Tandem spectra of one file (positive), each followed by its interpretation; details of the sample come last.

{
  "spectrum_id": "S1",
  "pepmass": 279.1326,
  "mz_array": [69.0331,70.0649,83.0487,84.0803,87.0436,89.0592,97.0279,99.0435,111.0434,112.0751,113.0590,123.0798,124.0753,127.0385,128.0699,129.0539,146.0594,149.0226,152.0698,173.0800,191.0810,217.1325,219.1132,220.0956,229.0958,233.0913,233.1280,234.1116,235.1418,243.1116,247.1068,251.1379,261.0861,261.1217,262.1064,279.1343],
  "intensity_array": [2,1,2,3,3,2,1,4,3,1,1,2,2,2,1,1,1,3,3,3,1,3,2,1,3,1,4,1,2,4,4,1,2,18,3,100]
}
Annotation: Unknown. It comes off at 2.1 min.

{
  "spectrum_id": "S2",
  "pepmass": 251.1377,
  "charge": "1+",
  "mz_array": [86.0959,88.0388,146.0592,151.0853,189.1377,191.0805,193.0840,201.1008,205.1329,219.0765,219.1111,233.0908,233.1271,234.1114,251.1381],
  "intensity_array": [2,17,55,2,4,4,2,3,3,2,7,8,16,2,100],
  "ion": ["","C3H6NO2+","C9H8NO+","","C12H17N2+ (CH2O3 lost)","C10H11N2O2+ (C3H8O lost)","C11H13O3+ (C2H6N2 lost)","C12H13N2O+ (CH6O2 lost)","C12H17N2O+ (CH2O2 lost)","","C12H15N2O2+ (CH4O lost)","","C13H17N2O2+ (H2O lost)","","C13H19N2O3+ precursor"]
}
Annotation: Ion C13H19N2O3+, likely [M+H]+ of C13H18N2O3; structure open. (p = 0.72). It comes off at 2.1 min.

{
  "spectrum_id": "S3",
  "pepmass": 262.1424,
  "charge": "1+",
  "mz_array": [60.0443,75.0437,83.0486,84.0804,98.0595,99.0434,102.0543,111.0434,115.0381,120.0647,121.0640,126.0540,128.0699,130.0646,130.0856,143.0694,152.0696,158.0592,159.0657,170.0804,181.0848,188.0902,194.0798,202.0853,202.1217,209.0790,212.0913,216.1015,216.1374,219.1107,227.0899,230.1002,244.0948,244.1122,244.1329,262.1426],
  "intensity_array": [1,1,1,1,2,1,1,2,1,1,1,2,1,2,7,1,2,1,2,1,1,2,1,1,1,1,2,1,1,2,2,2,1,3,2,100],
  "ion": ["C2H6NO+","C3H7O2+","C5H7O+","C5H10N+","C5H8NO+","C5H7O2+","C4H8NO2+","C6H7O2+","C5H7O3+","C4H10NO3+","C8H9O+","C6H8NO2+","C6H10NO2+","C9H8N+","C6H12NO2+","C7H11O3+","C8H10NO2+","C10H8NO+","","C8H12NO3+ (C7H8 lost)","C10H13O3+ (C5H7N lost)","","C10H12NO3+ (C5H8 lost)","C12H12NO2+ (C3H8O lost)","C13H16NO+ (C2H4O2 lost)","","","C13H14NO2+ (C2H6O lost)","C14H18NO+ (CH2O2 lost)","","","","","","","C15H20NO3+ precursor"]
}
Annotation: The ion is C15H20NO3+. (p = 0.99). It comes off at 2.2 min.

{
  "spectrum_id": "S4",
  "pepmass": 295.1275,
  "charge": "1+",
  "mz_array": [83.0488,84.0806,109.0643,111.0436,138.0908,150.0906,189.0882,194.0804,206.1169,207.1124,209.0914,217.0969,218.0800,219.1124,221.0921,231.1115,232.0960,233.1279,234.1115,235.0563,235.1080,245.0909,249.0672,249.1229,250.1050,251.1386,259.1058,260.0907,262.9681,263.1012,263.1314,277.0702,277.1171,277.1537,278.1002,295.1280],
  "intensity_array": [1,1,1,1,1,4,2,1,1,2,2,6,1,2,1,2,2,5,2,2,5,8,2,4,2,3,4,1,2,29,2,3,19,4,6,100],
  "ion": ["C5H7O+","C5H10N+","C7H9O+","C6H7O2+","C8H12NO+","C9H12NO+","","C10H12NO3+","C12H16NO2+ (C2H3NO3 lost)","C11H15N2O2+ (C3H4O3 lost)","C10H13N2O3+ (C4H6O2 lost)","C12H13N2O2+ (C2H6O3 lost)","C12H12NO3+ (C2H7NO2 lost)","C12H15N2O2+ (C2H4O3 lost)","","C13H15N2O2+ (CH2O2 + H2O lost)","C13H14NO3+ (CH5NO2 lost)","C13H17N2O2+ (CH2O3 lost)","C13H16NO3+ (CH3NO2 lost)","","","C13H13N2O3+ (CH6O2 lost)","","C13H17N2O3+ (CH2O2 lost)","","C13H19N2O3+ (CO2 lost)","C14H15N2O3+ (2 H2O lost)","C14H14NO4+ (H2O + NH3 lost)","","C13H15N2O4+ (CH4O lost)","","","C14H17N2O4+ (H2O lost)","","C14H16NO5+ (NH3 lost)","C14H19N2O5+ precursor"]
}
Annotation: The ion is C14H19N2O5+. (p = 1.00). It comes off at 2.2 min.

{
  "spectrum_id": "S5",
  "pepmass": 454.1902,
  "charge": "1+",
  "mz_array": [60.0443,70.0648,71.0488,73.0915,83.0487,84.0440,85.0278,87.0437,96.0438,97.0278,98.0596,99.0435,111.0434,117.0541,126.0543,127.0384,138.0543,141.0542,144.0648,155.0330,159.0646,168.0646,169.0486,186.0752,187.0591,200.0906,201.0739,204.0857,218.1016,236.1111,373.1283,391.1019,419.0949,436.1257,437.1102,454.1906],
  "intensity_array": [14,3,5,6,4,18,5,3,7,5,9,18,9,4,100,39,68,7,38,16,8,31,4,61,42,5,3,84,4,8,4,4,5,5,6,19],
  "ion": ["C2H6NO+","","C4H7O+","","","C4H6NO+","C4H5O2+","","C5H6NO+","C5H5O2+","C5H8NO+","C5H7O2+","C6H7O2+","","C6H8NO2+","C6H7O3+","C7H8NO2+","C7H9O3+","C6H10NO3+","C7H7O4+","C7H11O4+","C8H10NO3+","C8H9O4+","C8H12NO4+","C8H11O5+","C9H14NO4+","","C8H14NO5+","","C9H18NO6+","","","","","","C18H32NO12+ precursor"]
}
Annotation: Ion C18H32NO12+, likely [M+H]+ of C18H31NO12; structure open. Likely class: Organooxygen compounds. (p = 0.99). It comes off at 2.2 min.

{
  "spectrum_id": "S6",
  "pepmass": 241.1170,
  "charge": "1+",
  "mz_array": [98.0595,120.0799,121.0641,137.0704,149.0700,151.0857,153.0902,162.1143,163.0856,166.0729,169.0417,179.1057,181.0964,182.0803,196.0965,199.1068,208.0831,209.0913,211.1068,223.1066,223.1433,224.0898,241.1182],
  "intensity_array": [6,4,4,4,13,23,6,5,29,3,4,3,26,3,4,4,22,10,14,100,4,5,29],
  "ion": ["C5H8NO+","","","","C8H9N2O+ (C3H8O3 lost)","C8H11N2O+ (C3H6O3 lost)","","","C9H11N2O+ (C2H6O3 lost)","","","","C9H13N2O2+ (C2H4O2 lost)","","C10H14NO3+ (CH3NO lost)","","C10H12N2O3+•","C10H13N2O3+ (CH4O lost)","C10H15N2O3+ (CH2O lost)","C11H15N2O3+ (H2O lost)","","C11H14NO4+ (NH3 lost)","C11H17N2O4+ precursor"]
}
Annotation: Ion C11H17N2O4+, likely [M+H]+ of C11H16N2O4; structure open. Likely class: Benzene and substituted derivatives. (p = 0.95). It comes off at 2.2 min.

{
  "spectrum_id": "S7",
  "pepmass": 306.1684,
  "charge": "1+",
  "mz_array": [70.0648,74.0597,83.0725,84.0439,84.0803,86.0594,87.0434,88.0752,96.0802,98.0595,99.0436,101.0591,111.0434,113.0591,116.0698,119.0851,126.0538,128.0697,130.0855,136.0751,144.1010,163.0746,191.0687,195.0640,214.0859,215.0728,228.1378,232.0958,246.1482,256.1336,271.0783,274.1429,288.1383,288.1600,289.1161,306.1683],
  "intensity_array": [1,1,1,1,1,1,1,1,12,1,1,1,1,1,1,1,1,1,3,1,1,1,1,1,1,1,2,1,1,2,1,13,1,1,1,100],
  "ion": ["C4H8N+","C3H8NO+","","C4H6NO+","C5H10N+","C4H8NO+","C4H7O2+","C4H10NO+","C6H10N+","C5H8NO+","C5H7O2+","C5H9O2+","C6H7O2+","C6H9O2+","C5H10NO2+","C9H11+","C6H8NO2+","C6H10NO2+","C6H12NO2+","C8H10NO+","C7H14NO2+","C10H11O2+","C11H11O3+","C10H11O4+","","","C15H18NO+ (C2H6O3 lost)","C13H14NO3+ (C4H10O lost)","C15H20NO2+ (C2H4O2 lost)","","","C16H20NO3+ (CH4O lost)","","","","C17H24NO4+ precursor"]
}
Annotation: Ion C17H24NO4+, likely [M+H]+ of C17H23NO4; structure open. (p = 0.76). It comes off at 2.3 min.
Candidates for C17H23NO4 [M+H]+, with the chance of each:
  COC1CC=C2CCN3CCCC4(O)COC(=O)C=C4C23C1: 0.18
  none of these: 0.82

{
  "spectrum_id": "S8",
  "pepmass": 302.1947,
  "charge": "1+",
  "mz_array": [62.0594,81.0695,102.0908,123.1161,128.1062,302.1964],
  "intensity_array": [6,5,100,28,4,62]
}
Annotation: Unassigned. It comes off at 2.3 min.

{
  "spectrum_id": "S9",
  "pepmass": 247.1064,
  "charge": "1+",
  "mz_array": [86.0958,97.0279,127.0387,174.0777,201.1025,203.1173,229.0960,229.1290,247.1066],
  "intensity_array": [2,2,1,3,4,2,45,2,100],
  "ion": ["","","","","","","C13H13N2O2+ (H2O lost)","","C13H15N2O3+ precursor"]
}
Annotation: The ion is C13H15N2O3+. (p = 1.00). It comes off at 2.3 min.

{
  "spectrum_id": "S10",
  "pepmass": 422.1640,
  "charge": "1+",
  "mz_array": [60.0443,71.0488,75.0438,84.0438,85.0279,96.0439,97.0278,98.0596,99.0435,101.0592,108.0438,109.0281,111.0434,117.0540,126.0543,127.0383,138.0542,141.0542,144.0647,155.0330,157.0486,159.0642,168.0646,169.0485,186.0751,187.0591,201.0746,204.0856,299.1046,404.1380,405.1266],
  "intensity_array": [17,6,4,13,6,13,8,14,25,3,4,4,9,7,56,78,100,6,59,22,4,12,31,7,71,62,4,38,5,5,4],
  "ion": ["C2H6NO+","C4H7O+","C3H7O2+","C4H6NO+","C4H5O2+","C5H6NO+","C5H5O2+","C5H8NO+","C5H7O2+","","","","C6H7O2+","C5H9O3+","C6H8NO2+","C6H7O3+","C7H8NO2+","C7H9O3+","C6H10NO3+","C7H7O4+","C7H9O4+","C7H11O4+","C8H10NO3+","C8H9O4+","C8H12NO4+","C8H11O5+","C9H13O5+","C8H14NO5+","","",""]
}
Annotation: The ion is C17H28NO11+. Likely class: Organooxygen compounds. (p = 1.00). It comes off at 2.3 min.

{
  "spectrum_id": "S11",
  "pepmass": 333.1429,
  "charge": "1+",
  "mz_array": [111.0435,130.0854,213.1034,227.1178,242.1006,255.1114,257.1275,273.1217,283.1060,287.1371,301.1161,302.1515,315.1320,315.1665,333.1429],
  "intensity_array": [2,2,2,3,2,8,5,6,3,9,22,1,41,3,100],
  "ion": ["","C6H12NO2+","","","C11H16NO5+ (C6H5N lost)","C15H15N2O2+ (C2H6O3 lost)","C15H17N2O2+ (C2H4O3 lost)","C15H17N2O3+ (C2H4O2 lost)","C16H15N2O3+ (CH6O2 lost)","C16H19N2O3+ (CH2O2 lost)","C16H17N2O4+ (CH4O lost)","","C17H19N2O4+ (H2O lost)","","C17H21N2O5+ precursor"]
}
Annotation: Ion C17H21N2O5+, likely [M+H]+ of C17H20N2O5; structure open. (p = 0.88). It comes off at 2.3 min.

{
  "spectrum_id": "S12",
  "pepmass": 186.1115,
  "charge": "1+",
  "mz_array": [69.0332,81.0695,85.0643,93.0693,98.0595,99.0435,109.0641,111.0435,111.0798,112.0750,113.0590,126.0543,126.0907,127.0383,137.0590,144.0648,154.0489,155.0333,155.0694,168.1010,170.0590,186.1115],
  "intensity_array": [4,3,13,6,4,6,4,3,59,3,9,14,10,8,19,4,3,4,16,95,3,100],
  "ion": ["","","C5H9O+","C7H9+ (C2H7NO3 lost)","C5H8NO+ (C4H8O2 lost)","C5H7O2+ (C4H9NO lost)","","","C7H11O+ (C2H5NO2 lost)","","C6H9O2+ (C3H7NO lost)","C6H8NO2+ (C3H8O lost)","C7H12NO+ (C2H4O2 lost)","C6H7O3+ (C3H9N lost)","C8H9O2+ (CH7NO lost)","C6H10NO3+ (C3H6 lost)","","","C8H11O3+ (CH5N lost)","C9H14NO2+ (H2O lost)","","C9H16NO3+ precursor"]
}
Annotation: The ion is C9H16NO3+. (p = 1.00). It comes off at 2.3 min.

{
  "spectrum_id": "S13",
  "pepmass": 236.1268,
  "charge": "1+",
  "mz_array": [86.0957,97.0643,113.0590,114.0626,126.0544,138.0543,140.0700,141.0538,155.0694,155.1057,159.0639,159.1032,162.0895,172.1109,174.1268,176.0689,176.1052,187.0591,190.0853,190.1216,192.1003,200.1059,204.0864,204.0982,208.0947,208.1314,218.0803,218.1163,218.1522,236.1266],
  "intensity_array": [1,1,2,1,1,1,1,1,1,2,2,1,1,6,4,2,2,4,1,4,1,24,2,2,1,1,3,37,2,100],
  "ion": ["","","C6H9O2+","","","","","","C8H11O3+ (C5H7N lost)","C9H15O2+ (C4H3NO lost)","","","","C12H14N+ (CH2O2 + H2O lost)","C12H16N+ (CH2O3 lost)","C10H10NO2+ (C3H8O lost)","C11H14NO+ (C2H4O2 lost)","","C11H12NO2+ (C2H6O lost)","C12H16NO+ (CH2O2 lost)","","C13H14NO+ (2 H2O lost)","","","","","","C13H16NO2+ (H2O lost)","","C13H18NO3+ precursor"]
}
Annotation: Ion C13H18NO3+, likely [M+H]+ of C13H17NO3; structure open. (p = 0.89). It comes off at 2.3 min.
Candidates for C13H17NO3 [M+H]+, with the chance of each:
  Virosine B, O=C1C=C2CC3C(O)CC2(O1)C1CCCCN31: 0.08
  O=C1C=C2CC(O)C3CC2(O1)C1CCCCN31: 0.04
  none of these: 0.88

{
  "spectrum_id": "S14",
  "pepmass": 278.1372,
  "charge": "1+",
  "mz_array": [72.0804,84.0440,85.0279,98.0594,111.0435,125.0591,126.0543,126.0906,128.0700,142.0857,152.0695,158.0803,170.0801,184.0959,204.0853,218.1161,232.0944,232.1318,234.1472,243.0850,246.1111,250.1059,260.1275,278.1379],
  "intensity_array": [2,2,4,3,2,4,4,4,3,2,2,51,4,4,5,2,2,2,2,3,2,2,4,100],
  "ion": ["","","C4H5O2+","C5H8NO+","","C7H9O2+","C6H8NO2+","C7H12NO+","C6H10NO2+","C7H12NO2+","","C7H12NO3+","C8H12NO3+","C9H14NO3+ (C6H6O lost)","","","","","C14H20NO2+ (CO2 lost)","","","","C15H18NO3+ (H2O lost)","C15H20NO4+ precursor"]
}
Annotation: The ion is C15H20NO4+. (p = 1.00). It comes off at 2.4 min.

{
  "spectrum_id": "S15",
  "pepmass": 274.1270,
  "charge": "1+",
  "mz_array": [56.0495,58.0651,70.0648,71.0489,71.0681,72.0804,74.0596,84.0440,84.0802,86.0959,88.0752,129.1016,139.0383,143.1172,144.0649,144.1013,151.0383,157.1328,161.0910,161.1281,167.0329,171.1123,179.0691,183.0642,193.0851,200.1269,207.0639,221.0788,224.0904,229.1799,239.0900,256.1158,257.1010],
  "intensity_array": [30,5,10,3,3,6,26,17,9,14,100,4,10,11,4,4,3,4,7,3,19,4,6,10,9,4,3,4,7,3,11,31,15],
  "ion": ["C3H6N+","C3H8N+","C4H8N+","","","C4H10N+","C3H8NO+","C4H6NO+","C5H10N+","C5H12N+","C4H10NO+","","C7H7O3+","","C6H10NO3+","","","","","","","","C10H11O3+ (C2H9NO3 lost)","C9H11O4+ (C3H9NO2 lost)","C11H13O3+ (CH7NO3 lost)","","","","C11H14NO4+ (CH6O2 lost)","","C12H15O5+ (H2O + NH3 lost)","C12H18NO5+ (H2O lost)","C12H17O6+ (NH3 lost)"]
}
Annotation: The ion is C12H20NO6+. (p = 0.99). It comes off at 2.4 min.

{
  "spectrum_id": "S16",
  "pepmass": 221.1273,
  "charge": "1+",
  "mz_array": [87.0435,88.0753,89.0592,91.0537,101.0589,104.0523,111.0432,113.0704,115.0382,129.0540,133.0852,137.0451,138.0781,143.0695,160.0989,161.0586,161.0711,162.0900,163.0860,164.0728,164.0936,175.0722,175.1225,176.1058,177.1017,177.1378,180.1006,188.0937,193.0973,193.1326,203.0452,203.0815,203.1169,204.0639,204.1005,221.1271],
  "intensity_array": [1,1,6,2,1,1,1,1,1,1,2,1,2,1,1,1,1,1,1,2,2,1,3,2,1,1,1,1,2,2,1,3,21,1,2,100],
  "ion": ["","","","C7H7+","","","C6H7O2+","C5H9N2O+","","","","","","","","","","","","","C9H12N2O+•","","C11H15N2+ (CH2O2 lost)","C11H14NO+ (CH3NO lost)","C10H13N2O+ (C2H4O lost)","C11H17N2+ (CO2 lost)","","","","C11H17N2O+ (CO lost)","","","C12H15N2O+ (H2O lost)","","C12H14NO2+ (NH3 lost)","C12H17N2O2+ precursor"]
}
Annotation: The ion is C12H17N2O2+. (p = 0.98). It comes off at 2.4 min.

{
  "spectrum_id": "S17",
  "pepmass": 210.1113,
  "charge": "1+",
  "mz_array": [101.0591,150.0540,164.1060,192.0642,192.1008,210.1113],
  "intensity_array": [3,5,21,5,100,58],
  "ion": ["","C8H8NO2+ (C3H8O lost)","C10H14NO+ (CH2O2 lost)","","C11H14NO2+ (H2O lost)","C11H16NO3+ precursor"]
}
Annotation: Ion C11H16NO3+, likely [M+H]+ of C11H15NO3; structure open. (p = 0.96). It comes off at 2.4 min.

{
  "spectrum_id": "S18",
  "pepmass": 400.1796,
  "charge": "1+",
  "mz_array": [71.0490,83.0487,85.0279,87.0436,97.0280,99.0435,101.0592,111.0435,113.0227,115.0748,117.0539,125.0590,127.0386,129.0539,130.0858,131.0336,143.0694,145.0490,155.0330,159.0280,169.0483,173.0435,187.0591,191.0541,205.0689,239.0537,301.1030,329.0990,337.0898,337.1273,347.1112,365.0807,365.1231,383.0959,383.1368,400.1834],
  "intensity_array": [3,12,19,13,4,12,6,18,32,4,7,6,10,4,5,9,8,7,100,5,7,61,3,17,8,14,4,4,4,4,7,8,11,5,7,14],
  "ion": ["","C5H7O+","C4H5O2+","C4H7O2+","","C5H7O2+","C5H9O2+","C6H7O2+","C5H5O3+","","C5H9O3+","C7H9O2+","C6H7O3+","","","C5H7O4+","C7H11O3+","C6H9O4+","C7H7O4+","C6H7O5+","C8H9O4+","C7H9O5+","","C7H11O6+","C8H13O6+","","","","","","","","","","","C15H30NO11+ precursor"]
}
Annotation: Ion C15H30NO11+, likely [M+NH4]+ of C15H26O11; structure open. Likely class: Organooxygen compounds. (p = 0.97). It comes off at 2.5 min.

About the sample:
Source given for the study: environmental samples
Study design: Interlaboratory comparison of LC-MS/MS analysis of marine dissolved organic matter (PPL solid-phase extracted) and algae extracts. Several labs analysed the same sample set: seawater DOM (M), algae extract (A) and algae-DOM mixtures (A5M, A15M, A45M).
Method: laboratory 30
Extract: PPL solid-phase extraction
Material: algae extract 5% in marine DOM
Study: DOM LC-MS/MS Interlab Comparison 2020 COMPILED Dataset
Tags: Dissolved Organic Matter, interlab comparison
